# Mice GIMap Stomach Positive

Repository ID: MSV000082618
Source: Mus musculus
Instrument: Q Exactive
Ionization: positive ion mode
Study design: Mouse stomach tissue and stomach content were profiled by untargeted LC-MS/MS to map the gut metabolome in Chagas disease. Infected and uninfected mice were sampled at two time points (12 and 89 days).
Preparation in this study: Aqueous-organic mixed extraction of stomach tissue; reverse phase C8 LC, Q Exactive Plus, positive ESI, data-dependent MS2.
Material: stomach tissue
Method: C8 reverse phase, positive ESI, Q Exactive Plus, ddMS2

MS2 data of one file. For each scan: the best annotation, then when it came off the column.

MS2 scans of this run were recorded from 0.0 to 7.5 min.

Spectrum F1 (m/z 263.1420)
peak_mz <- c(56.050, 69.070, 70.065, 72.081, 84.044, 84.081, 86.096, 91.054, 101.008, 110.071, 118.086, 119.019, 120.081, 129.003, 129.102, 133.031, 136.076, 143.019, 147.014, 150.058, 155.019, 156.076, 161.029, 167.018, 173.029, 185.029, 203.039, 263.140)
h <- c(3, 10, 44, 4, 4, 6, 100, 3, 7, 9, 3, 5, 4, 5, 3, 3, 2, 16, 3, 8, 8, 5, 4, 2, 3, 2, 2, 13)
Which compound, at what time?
Main product ions: 150.058 C5H12NO2S+, 86.096 C5H12N+, 84.081 C5H10N+, 84.044 C4H6NO+, 70.065 C4H8N+, 69.070 C5H9+. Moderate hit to H-Ile-Met-OH, CCC(C)C(N)C(=O)NC(CCSC)C(=O)O; C11H22N2O3S as [M+H]+. The formula is firmer than the structure. Alternative with the same formula: Leu-met (CSCCC(NC(=O)C(N)CC(C)C)C(=O)O). Elutes at 0.5 min.

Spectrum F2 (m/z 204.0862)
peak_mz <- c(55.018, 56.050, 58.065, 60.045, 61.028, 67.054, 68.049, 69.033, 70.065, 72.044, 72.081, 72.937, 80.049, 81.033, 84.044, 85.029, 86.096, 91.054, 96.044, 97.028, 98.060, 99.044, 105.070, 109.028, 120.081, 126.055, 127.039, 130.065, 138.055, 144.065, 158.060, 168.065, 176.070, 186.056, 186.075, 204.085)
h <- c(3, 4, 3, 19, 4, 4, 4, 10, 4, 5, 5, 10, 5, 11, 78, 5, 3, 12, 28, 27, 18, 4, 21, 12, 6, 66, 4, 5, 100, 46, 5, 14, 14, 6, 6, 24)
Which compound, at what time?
Assigned ions: 144.065 C6H10NO3+, 138.055 C7H8NO2+, 126.055 C6H8NO2+, 97.028 C5H5O2+, 96.044 C5H6NO+, 84.044 C4H6NO+. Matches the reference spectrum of N-acetylglucosamine. Formula C8H15NO6, ion [M+H-H2O]+, structure CC(=O)NC1C(O)OC(CO)C(O)C1O. The spectrum does not separate it from N-Acetyl-D-Mannosamine (CC(=O)NC(C=O)C(O)C(O)C(O)CO). Elutes at 0.1 min.

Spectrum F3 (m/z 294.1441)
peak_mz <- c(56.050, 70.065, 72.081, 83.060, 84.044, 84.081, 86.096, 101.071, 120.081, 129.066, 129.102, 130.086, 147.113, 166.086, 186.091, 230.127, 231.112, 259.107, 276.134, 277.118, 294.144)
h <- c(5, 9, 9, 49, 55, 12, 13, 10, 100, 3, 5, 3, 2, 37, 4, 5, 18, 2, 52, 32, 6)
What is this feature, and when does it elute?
Composition C14H20N3O4+; not identified further. Class: Carboxylic acids and derivatives. Elutes at 0.9 min.

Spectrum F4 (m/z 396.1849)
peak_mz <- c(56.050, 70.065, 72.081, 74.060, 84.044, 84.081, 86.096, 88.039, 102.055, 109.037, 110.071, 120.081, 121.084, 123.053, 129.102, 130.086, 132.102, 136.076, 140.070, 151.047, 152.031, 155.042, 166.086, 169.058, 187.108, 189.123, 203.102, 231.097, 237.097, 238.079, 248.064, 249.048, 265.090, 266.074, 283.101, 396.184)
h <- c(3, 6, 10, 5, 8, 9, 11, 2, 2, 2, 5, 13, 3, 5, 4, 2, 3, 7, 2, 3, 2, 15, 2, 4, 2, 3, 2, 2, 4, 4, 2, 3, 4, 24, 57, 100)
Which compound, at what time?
Main product ions: 283.101 C9H16N4NaO5+, 266.074 C9H13N3NaO5+, 155.042 C4H8N2NaO3+. Likely formula C15H27N5O6 ([M+Na]+, ion C15H27N5NaO6+). Class: Polypeptides. Elutes at 0.8 min.

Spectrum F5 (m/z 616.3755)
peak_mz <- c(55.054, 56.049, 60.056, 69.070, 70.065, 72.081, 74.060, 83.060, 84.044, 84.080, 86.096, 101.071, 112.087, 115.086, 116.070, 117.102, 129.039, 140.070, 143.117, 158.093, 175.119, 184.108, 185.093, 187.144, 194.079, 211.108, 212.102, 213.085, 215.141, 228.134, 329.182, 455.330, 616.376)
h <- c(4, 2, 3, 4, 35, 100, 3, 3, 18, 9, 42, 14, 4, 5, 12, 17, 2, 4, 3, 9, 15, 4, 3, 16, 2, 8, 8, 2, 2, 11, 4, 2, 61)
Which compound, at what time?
Peaks explained: 86.096 C5H12N+, 72.081 C4H10N+. Composition C26H50N9O8+; not identified further. Class: Polypeptides. Elutes at 1.1 min.

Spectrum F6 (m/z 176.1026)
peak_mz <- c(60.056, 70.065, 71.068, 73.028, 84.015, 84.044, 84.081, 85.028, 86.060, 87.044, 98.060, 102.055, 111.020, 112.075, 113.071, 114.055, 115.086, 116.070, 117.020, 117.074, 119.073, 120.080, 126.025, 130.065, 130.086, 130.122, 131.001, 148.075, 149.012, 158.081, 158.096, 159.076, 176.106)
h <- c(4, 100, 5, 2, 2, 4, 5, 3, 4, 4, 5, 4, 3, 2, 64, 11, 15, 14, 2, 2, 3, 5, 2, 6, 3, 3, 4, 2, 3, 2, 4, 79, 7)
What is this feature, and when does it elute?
Neutral losses: H3N (ammonia) to 159.076. Tentative: Citrulline (C6H13N3O3, [M+H]+), NC(=O)NCCCC(N)C(=O)O, or a close isomer. Class: Organic acids and derivatives / Carboxylic acids and derivatives. Elutes at 0.5 min.

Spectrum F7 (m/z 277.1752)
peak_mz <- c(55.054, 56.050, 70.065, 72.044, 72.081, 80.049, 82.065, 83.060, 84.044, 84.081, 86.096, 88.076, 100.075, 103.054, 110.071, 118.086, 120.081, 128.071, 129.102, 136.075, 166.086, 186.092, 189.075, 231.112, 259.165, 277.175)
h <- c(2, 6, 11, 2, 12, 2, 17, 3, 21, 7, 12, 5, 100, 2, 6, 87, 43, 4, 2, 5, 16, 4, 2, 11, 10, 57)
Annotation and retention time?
Fragment formulas: 118.086 C5H12NO2+, 100.075 C5H10NO+. Likely formula C12H24N2O5 ([M+H]+, ion C12H25N2O5+). Class: Carboxylic acids and derivatives. Elutes at 1.1 min.

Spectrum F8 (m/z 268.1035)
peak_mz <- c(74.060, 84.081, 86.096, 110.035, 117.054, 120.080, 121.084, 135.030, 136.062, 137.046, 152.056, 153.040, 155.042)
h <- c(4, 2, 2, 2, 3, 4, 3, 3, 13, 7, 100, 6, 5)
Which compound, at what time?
Characteristic ions: 152.056 protonated guanine. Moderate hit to 2'-Deoxyguanosine, Nc1nc2c(ncn2C2CC(O)C(CO)O2)c(=O)[nH]1; C10H13N5O4 as [M+H]+. The formula is firmer than the structure. Class: Purine nucleosides. Elutes at 0.5 min.

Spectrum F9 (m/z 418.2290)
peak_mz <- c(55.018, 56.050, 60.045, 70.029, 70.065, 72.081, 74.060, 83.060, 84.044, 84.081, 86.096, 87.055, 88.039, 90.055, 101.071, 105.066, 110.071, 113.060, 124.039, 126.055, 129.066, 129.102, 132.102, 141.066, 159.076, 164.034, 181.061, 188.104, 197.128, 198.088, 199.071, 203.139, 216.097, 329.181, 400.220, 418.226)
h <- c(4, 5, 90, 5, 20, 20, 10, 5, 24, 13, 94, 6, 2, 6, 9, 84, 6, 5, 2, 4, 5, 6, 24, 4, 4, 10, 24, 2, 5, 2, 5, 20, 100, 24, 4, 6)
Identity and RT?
Peaks explained: 216.097 C8H14N3O4+, 105.066 C3H9N2O2+, 86.096 C5H12N+, 60.045 C2H6NO+. Likely formula C17H31N5O7 ([M+H]+, ion C17H32N5O7+). Elutes at 0.9 min.
Ranked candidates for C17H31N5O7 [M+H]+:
CC(C)CC(NC(=O)C(CCC(N)=O)NC(=O)C(N)CO)C(=O)NC(C)C(=O)O (in silico): 15%
none of these: 85%

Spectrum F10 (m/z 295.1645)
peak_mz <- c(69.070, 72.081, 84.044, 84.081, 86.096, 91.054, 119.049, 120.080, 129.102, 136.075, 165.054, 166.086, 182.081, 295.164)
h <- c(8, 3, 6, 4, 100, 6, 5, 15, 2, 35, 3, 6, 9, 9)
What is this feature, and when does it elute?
Marker ions: 136.075 tyrosine immonium, 120.080 phenylalanine immonium, 91.054 benzyl/tropylium. Level 3: C15H22N2O4 | [M+H]+ | Ile-Tyr or isomer | C(=O)(NC(Cc1ccc(O)cc1)C(=O)O)C(N)C(C)CC. Elutes at 1.4 min.

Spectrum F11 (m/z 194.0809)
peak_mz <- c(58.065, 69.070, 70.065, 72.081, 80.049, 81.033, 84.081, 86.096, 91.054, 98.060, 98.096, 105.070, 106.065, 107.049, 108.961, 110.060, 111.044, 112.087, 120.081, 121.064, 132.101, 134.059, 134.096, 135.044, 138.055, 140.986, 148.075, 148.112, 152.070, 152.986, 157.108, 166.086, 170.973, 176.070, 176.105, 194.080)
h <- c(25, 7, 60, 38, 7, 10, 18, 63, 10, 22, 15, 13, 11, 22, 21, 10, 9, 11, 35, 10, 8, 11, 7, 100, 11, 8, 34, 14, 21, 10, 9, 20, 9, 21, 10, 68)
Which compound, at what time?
Assigned ions: 148.075 C9H10NO+, 135.044 C8H7O2+, 120.081 C8H10N+, 107.049 C7H7O+, 70.065 C4H8N+, 58.065 C3H8N+. Composition C10H12NO3+; not identified further. Elutes at 1.1 min.
Ranked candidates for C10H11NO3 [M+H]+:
N-acetyl-alpha-phenylglycine, CC(=O)NC(C(=O)O)c1ccccc1: 6%
N-[(E)-2-(2,5-dihydroxyphenyl)ethenyl]acetamide, CC(=O)NC=Cc1cc(O)ccc1O: 4%
N-[(E)-2-(2,5-dihydroxyphenyl)ethenyl]-N-methylformamide, CN(C=O)C=Cc1cc(O)ccc1O: 3%
none of these: 87%

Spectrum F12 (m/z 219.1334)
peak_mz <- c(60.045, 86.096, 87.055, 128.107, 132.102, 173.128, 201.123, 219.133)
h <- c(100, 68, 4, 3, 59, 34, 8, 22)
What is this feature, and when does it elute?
Assigned ions: 173.128 C8H17N2O2+, 132.102 C6H14NO2+, 86.096 C5H12N+, 60.045 C2H6NO+. C9H18N2O4, seen as [M+H]+. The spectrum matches Serylleucine, CC(C)CC(NC(=O)C(N)CO)C(=O)O (MSI level 2). Regioisomers cannot be ruled out by MS2. Elutes at 0.6 min.

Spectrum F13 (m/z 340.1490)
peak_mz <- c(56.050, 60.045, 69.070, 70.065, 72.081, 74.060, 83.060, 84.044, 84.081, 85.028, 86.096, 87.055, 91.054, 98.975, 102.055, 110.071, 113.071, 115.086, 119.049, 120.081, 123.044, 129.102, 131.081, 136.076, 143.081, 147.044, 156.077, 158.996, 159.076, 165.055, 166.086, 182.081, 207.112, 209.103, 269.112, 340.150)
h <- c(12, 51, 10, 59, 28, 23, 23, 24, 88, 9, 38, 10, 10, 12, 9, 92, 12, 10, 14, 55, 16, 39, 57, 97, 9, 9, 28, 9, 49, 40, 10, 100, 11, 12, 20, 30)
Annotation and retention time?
Fragment formulas: 182.081 C9H12NO3+, 136.076 C8H10NO+, 110.071 C5H8N3+, 84.081 C5H10N+. Likely formula C15H21N3O6 ([M+H]+, ion C15H22N3O6+). Elutes at 0.6 min.
Ranked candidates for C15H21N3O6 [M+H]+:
Ser-Ala-Tyr, CC(NC(=O)C(N)CO)C(=O)NC(Cc1ccc(O)cc1)C(=O)O: 15%
none of these: 85%

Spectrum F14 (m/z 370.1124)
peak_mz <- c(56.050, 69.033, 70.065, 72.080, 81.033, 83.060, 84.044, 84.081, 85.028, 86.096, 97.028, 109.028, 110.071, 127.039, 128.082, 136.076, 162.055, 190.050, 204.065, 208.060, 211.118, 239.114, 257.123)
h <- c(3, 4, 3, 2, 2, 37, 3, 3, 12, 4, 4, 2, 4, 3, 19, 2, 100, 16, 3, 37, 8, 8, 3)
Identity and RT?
Fragment formulas: 208.060 C10H10NO4+, 190.050 C10H8NO3+, 162.055 C9H8NO2+. Likely formula C16H19NO9 ([M+H]+, ion C16H20NO9+). Elutes at 1.1 min.
Ranked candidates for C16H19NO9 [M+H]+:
7-hydroxy-2-oxindole-3-acetic acid beta-glucoside, O=C(O)CC1C(=O)Nc2c(OC3OC(CO)C(O)C(O)C3O)cccc21: 21%
none of these: 79%

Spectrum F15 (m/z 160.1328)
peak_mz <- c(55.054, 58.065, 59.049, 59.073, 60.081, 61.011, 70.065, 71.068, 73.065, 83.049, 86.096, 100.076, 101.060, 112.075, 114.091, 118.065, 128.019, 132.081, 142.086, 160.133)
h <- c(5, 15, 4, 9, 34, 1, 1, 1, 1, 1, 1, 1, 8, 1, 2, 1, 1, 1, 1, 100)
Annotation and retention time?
Peaks explained: 101.060 C5H9O2+, 60.081 C3H10N+, 58.065 C3H8N+, 55.054 C4H7+. Composition C8H18NO2+; not identified further. Elutes at 0.4 min.

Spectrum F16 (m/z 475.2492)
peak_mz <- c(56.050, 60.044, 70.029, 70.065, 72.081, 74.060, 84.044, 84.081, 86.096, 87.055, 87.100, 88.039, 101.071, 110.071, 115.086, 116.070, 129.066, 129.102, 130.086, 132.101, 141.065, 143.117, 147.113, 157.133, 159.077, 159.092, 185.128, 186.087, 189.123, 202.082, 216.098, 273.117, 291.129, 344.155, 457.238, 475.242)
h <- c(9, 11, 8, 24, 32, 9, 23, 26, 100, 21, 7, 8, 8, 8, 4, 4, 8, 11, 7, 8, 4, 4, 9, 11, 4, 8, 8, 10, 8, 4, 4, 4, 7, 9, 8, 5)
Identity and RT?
Fragment formulas: 86.096 C5H12N+, 84.081 C5H10N+, 72.081 C4H10N+. Likely formula C19H34N6O8 ([M+H]+, ion C19H35N6O8+). Elutes at 0.8 min.
